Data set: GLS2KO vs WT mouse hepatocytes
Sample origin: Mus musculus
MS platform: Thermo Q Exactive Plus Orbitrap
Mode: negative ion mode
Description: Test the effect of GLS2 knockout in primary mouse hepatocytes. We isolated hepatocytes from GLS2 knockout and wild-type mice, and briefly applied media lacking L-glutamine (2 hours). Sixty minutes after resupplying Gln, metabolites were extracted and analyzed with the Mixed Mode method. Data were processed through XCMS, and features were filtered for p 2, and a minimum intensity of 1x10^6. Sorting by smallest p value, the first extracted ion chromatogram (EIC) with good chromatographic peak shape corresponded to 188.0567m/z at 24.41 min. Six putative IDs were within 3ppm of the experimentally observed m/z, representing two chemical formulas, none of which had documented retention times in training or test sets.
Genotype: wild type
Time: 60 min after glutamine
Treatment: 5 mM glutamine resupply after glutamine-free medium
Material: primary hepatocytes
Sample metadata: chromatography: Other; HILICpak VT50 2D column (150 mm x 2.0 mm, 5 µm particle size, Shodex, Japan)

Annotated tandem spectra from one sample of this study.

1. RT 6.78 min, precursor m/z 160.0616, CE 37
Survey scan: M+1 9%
59.0138 = 100 (C2H3O2-), 74.0248 = 48 (C2H4NO2- loss of C4H6O2), 85.0296 = 10 (C4H5O2- loss of C2H5NO2)
Call: C6H10NO4-; most likely C6H11NO4 as [M-H]-. No structure assigned.
Possible structures for C6H11NO4 [M-H]- (probability): 26% 4-[acetyl(hydroxy)amino]butanoic acid, CC(=O)N(O)CCCC(=O)O; 74% other

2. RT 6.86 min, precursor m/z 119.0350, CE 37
119.0353 = 100 (C4H7O4- precursor), 72.9932 = 96 (C2HO3- loss of C2H6O), 75.0088 = 75 (C2H3O3- loss of C2H4O), 73.0296 = 14 (C3H5O2- loss of CH2O2)
Call: The ion is C4H7O4-. Likely class: Organooxygen compounds.

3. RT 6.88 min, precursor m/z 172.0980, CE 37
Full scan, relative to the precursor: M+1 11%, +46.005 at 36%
172.0979 = 100 (C8H14NO3- precursor), 85.0296 = 88 (C4H5O2- loss of C4H9NO), 86.0612 = 41 (C4H8NO- loss of C4H6O2), 84.0822 = 33 (C5H10N- loss of C3H4O3), 57.0341 = 9 (C3H5O-), 59.0486 = 7
Call: The ion is C8H14NO3-.

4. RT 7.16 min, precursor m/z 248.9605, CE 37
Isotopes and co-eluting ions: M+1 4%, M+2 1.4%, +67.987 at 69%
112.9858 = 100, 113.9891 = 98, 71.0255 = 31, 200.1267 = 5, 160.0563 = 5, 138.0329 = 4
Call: Unassigned.

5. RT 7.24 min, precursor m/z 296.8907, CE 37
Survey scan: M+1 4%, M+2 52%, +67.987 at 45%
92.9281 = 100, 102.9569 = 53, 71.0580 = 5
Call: No annotation.

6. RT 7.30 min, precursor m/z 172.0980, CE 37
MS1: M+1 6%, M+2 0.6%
85.0295 = 100 (C4H5O2- loss of C4H9NO), 172.0982 = 88 (C8H14NO3- precursor), 84.0818 = 34 (C5H10N- loss of C3H4O3), 86.0612 = 9 (C4H8NO- loss of C4H6O2), 57.0345 = 9 (C3H5O-)
Call: C8H14NO3-; most likely C8H15NO3 as [M-H]-. No structure assigned.
Possible structures for C8H15NO3 [M-H]- (probability): 33% CC(C)(C(=O)O)N1CCOCC1; 67% other

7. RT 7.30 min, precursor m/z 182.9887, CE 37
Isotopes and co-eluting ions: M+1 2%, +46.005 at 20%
112.9857 = 100 (C2F3O2- loss of CHF3), 68.9958 = 78 (CF3-), 114.9899 = 9
Call: The ion is C3HF6O2-. Likely class: Organooxygen compounds.

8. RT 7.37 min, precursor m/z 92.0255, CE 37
65.0145 = 100 (C3HN2- loss of HCN), 92.0255 = 30 (C4H2N3- precursor), 71.9936 = 23, 62.0102 = 5
Call: C4H2N3-; most likely C4H3N3 as [M-H]-. No structure assigned.
Possible structures for C4H3N3 [M-H]- (probability): 14% 2-(aminomethylidene)propanedinitrile, N#CC(C#N)=CN; 3% 1H-pyrazole-3-carbonitrile, N#Cc1cc[nH]n1; 83% other

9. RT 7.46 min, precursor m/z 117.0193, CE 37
73.0295 = 100 (C3H5O2- loss of CO2), 117.0206 = 21 (C4H5O4- precursor), 58.9640 = 9, 51.0225 = 8, 74.8892 = 8
Call: C4H5O4-; most likely C4H6O4 as [M-H]-. No structure assigned.
Possible structures for C4H6O4 [M-H]- (probability): 36% Succinic acid, O=C(O)CCC(=O)O; 4% Methylmalonic acid, CC(C(=O)O)C(=O)O; 4% CC(O)C(=O)C(=O)O; 56% other

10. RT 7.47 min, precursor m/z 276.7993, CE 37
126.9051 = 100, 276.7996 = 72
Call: Unknown.

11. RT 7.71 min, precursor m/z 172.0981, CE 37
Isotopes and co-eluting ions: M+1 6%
85.0295 = 100 (C4H5O2- loss of C4H9NO), 172.0981 = 84 (C8H14NO3- precursor), 84.0819 = 35 (C5H10N- loss of C3H4O3), 57.0344 = 9 (C3H5O-), 86.0612 = 7 (C4H8NO- loss of C4H6O2), 136.1277 = 5, 71.0737 = 4, 100.8605 = 4
Call: C8H14NO3-; most likely C8H15NO3 as [M-H]-. No structure assigned.
Possible structures for C8H15NO3 [M-H]- (probability): 33% CC(C)(C(=O)O)N1CCOCC1; 67% other

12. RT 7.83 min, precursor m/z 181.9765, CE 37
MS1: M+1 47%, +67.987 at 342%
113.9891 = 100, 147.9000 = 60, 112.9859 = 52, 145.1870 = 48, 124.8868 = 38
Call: No confident match or formula.

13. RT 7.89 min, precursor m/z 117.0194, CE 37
73.0295 = 100 (C3H5O2- loss of CO2), 117.0208 = 14 (C4H5O4- precursor), 103.0725 = 10, 79.9090 = 10
Call: C4H5O4-; most likely C4H6O4 as [M-H]-. No structure assigned.
Possible structures for C4H6O4 [M-H]- (probability): 41% Succinic acid, O=C(O)CCC(=O)O; 5% Methylmalonic acid, CC(C(=O)O)C(=O)O; 5% CC(O)C(=O)C(=O)O; 49% other

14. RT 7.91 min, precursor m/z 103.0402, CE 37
59.0137 = 100 (C2H3O2- loss of C2H4O), 103.0401 = 8 (C4H7O3- precursor), 68.8786 = 7, 91.0622 = 5
Call: The ion is C4H7O3-.

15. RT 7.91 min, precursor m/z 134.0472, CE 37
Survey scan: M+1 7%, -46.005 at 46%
134.0475 = 100 (C5H4N5- precursor), 107.0364 = 50 (C4H3N4- loss of HCN), 100.9348 = 6, 98.0208 = 6, 71.0998 = 5
Call: The ion is C5H4N5-.

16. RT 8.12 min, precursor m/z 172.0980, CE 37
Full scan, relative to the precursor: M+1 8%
85.0296 = 100 (C4H5O2- loss of C4H9NO), 172.0982 = 93 (C8H14NO3- precursor), 84.0819 = 37 (C5H10N- loss of C3H4O3), 86.0614 = 13 (C4H8NO- loss of C4H6O2), 57.0345 = 6 (C3H5O-)
Call: C8H14NO3-; most likely C8H15NO3 as [M-H]-. No structure assigned.
Possible structures for C8H15NO3 [M-H]- (probability): 33% CC(C)(C(=O)O)N1CCOCC1; 67% other

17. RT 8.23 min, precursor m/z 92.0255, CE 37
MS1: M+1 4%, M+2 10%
65.0145 = 100 (C3HN2- loss of HCN), 92.0255 = 24 (C4H2N3- precursor), 71.9731 = 8, 82.0241 = 5
Call: C4H2N3-; most likely C4H3N3 as [M-H]-. No structure assigned.
Possible structures for C4H3N3 [M-H]- (probability): 14% 2-(aminomethylidene)propanedinitrile, N#CC(C#N)=CN; 4% 1H-pyrazole-3-carbonitrile, N#Cc1cc[nH]n1; 82% other

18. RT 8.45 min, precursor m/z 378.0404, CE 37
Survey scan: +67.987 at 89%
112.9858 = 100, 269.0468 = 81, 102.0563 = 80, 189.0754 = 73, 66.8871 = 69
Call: No confident match or formula.

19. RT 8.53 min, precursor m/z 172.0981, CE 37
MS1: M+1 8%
85.0296 = 100 (C4H5O2- loss of C4H9NO), 172.0982 = 86 (C8H14NO3- precursor), 84.0820 = 29 (C5H10N- loss of C3H4O3), 86.0613 = 14 (C4H8NO- loss of C4H6O2)
Call: C8H14NO3-; most likely C8H15NO3 as [M-H]-. No structure assigned.
Possible structures for C8H15NO3 [M-H]- (probability): 32% CC(C)(C(=O)O)N1CCOCC1; 68% other

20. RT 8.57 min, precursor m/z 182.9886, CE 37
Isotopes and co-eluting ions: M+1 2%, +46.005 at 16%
112.9858 = 100 (C2F3O2- loss of CHF3), 68.9958 = 70 (CF3-)
Call: The ion is C3HF6O2-.

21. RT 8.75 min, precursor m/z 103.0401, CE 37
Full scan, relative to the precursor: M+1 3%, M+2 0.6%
59.0137 = 100 (C2H3O2- loss of C2H4O), 63.9758 = 5, 78.9782 = 5
Call: The ion is C4H7O3-.

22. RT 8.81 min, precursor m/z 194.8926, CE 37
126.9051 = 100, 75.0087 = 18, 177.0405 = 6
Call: Unknown.

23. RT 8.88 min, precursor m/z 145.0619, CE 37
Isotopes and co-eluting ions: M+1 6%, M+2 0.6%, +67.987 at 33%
127.0514 = 100 (C5H7N2O2- loss of H2O), 145.0620 = 80 (C5H9N2O3- precursor), 128.0354 = 47 (C5H6NO3- loss of NH3), 84.0456 = 44 (C4H6NO- loss of CH3NO2), 74.0247 = 28 (C2H4NO2- loss of C3H5NO), 109.0408 = 25 (C5H5N2O- loss of 2 H2O), 101.0721 = 18 (C4H9N2O- loss of CO2), 125.0359 = 11, 58.0297 = 11 (C2H4NO- loss of C3H5NO2), 82.0299 = 11
Call: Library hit: Glutamine; C5H10N2O3; [M-H]-; N=C(O)CCC(N)C(=O)O. Could also be Ala-gly (CC(N)C(=O)NCC(=O)O). (Organic acids and derivatives / Carboxylic acids and derivatives)

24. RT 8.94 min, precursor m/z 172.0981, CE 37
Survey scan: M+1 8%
85.0296 = 100 (C4H5O2- loss of C4H9NO), 172.0985 = 89 (C8H14NO3- precursor), 84.0820 = 37 (C5H10N- loss of C3H4O3), 71.0604 = 21, 57.0345 = 13 (C3H5O-), 86.0612 = 7 (C4H8NO- loss of C4H6O2)
Call: C8H14NO3-; most likely C8H15NO3 as [M-H]-. No structure assigned.
Possible structures for C8H15NO3 [M-H]- (probability): 33% CC(C)(C(=O)O)N1CCOCC1; 67% other

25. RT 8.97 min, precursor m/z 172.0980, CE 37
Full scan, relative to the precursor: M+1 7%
102.0561 = 100 (C4H8NO2- loss of C4H6O), 75.0088 = 4 (C2H3O3- loss of C6H11N)
Call: C8H14NO3-; most likely C8H15NO3 as [M-H]-. No structure assigned. Likely class: Carboxylic acids and derivatives.

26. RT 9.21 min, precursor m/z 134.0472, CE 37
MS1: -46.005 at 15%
134.0474 = 100 (C5H4N5- precursor), 107.0363 = 32 (C4H3N4- loss of HCN), 92.0253 = 7 (C4H2N3- loss of CH2N2), 71.9900 = 4
Call: The ion is C5H4N5-.

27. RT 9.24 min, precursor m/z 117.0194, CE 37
73.0294 = 100 (C3H5O2- loss of CO2), 117.0203 = 68 (C4H5O4- precursor), 64.8909 = 18
Call: C4H5O4-; most likely C4H6O4 as [M-H]-. No structure assigned.
Possible structures for C4H6O4 [M-H]- (probability): 11% Succinic acid, O=C(O)CCC(=O)O; 5% CC(O)C(=O)C(=O)O; 84% other

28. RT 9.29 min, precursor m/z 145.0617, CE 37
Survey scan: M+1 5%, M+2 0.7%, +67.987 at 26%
127.0514 = 100 (C5H7N2O2- loss of H2O), 145.0619 = 66 (C5H9N2O3- precursor), 84.0455 = 46 (C4H6NO- loss of CH3NO2), 128.0354 = 43 (C5H6NO3- loss of NH3), 109.0409 = 35 (C5H5N2O- loss of 2 H2O), 101.0721 = 22 (C4H9N2O- loss of CO2), 74.0248 = 22 (C2H4NO2- loss of C3H5NO), 125.0357 = 18, 58.0296 = 14 (C2H4NO- loss of C3H5NO2), 72.0092 = 9 (C2H2NO2- loss of C3H7NO)
Call: Neutral formula C5H10N2O3 ([M-H]-); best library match Glutamine, SMILES N=C(O)CCC(N)C(=O)O. Could also be Ala-gly (CC(N)C(=O)NCC(=O)O). Compound class: Carboxylic acids and derivatives.

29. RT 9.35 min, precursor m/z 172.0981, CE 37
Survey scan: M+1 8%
85.0295 = 100 (C4H5O2- loss of C4H9NO), 172.0982 = 86 (C8H14NO3- precursor), 84.0820 = 26 (C5H10N- loss of C3H4O3), 104.0353 = 24 (C3H6NO3- loss of C5H8), 86.0610 = 16 (C4H8NO- loss of C4H6O2), 57.0343 = 5 (C3H5O-)
Call: C8H14NO3-; most likely C8H15NO3 as [M-H]-. No structure assigned.
Possible structures for C8H15NO3 [M-H]- (probability): 32% CC(C)(C(=O)O)N1CCOCC1; 68% other

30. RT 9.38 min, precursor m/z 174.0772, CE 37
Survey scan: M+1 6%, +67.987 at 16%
102.0561 = 100 (C4H8NO2- loss of C3H4O2), 75.0088 = 6 (C2H3O3- loss of C5H9NO)
Call: C7H12NO4-; most likely C7H13NO4 as [M-H]-. No structure assigned. Likely class: Carboxylic acids and derivatives.

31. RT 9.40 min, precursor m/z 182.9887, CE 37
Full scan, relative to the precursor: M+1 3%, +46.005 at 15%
112.9856 = 100 (C2F3O2- loss of CHF3), 68.9958 = 81 (CF3-)
Call: The ion is C3HF6O2-. Likely class: Organooxygen compounds.

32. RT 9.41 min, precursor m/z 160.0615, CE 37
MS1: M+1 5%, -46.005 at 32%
59.0137 = 100 (C2H3O2-), 74.0248 = 19 (C2H4NO2- loss of C4H6O2), 85.0290 = 12 (C4H5O2- loss of C2H5NO2), 127.9152 = 8
Call: The ion is C6H10NO4-.

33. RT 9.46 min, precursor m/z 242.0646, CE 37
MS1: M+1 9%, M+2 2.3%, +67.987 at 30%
102.0561 = 100 (C4H8NO2-), 174.0772 = 33 (C7H12NO4- loss of CHNaO2), 170.0434 = 29 (C5H9NNaO4- loss of C3H4O2), 130.0879 = 7 (C6H12NO2-), 216.8407 = 5
Call: C8H13NNaO6-; most likely C7H13NO4 as [M-H+HCOONa]-. No structure assigned. Likely class: Carboxylic acids and derivatives. Another ion of the same compound would help confirm this.

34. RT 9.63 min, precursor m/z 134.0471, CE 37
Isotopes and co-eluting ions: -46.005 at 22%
134.0472 = 100 (C5H4N5- precursor), 107.0364 = 44 (C4H3N4- loss of HCN), 92.0256 = 5 (C4H2N3- loss of CH2N2), 88.9695 = 4, 73.9045 = 4, 104.1167 = 4
Call: The ion is C5H4N5-.

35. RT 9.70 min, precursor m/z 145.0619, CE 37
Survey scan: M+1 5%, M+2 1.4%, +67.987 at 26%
127.0514 = 100 (C5H7N2O2- loss of H2O), 145.0620 = 56 (C5H9N2O3- precursor), 128.0356 = 39 (C5H6NO3- loss of NH3), 84.0456 = 35 (C4H6NO- loss of CH3NO2), 109.0407 = 31 (C5H5N2O- loss of 2 H2O), 74.0249 = 12 (C2H4NO2- loss of C3H5NO), 125.0359 = 12, 58.0296 = 12 (C2H4NO- loss of C3H5NO2), 101.0724 = 12 (C4H9N2O- loss of CO2)
Call: Level 2: Glutamine | C5H10N2O3 | [M-H]- | N=C(O)CCC(N)C(=O)O The spectrum does not separate it from Ala-gly (CC(N)C(=O)NCC(=O)O). Class: Organic acids and derivatives / Carboxylic acids and derivatives.

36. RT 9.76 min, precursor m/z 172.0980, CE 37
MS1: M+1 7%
85.0296 = 100 (C4H5O2- loss of C4H9NO), 172.0982 = 85 (C8H14NO3- precursor), 84.0820 = 35 (C5H10N- loss of C3H4O3), 104.0355 = 31 (C3H6NO3- loss of C5H8), 86.0614 = 16 (C4H8NO- loss of C4H6O2), 57.0345 = 9 (C3H5O-), 72.0092 = 4 (C2H2NO2-)
Call: C8H14NO3-; most likely C8H15NO3 as [M-H]-. No structure assigned.
Possible structures for C8H15NO3 [M-H]- (probability): 32% CC(C)(C(=O)O)N1CCOCC1; 68% other

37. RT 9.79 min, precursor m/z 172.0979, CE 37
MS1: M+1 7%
102.0561 = 100 (C4H8NO2- loss of C4H6O), 75.0087 = 4 (C2H3O3- loss of C6H11N)
Call: C8H14NO3-; most likely C8H15NO3 as [M-H]-. No structure assigned. Likely class: Carboxylic acids and derivatives.

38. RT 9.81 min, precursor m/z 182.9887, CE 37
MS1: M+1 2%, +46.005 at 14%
112.9858 = 100 (C2F3O2- loss of CHF3), 68.9958 = 66 (CF3-)
Call: The ion is C3HF6O2-.
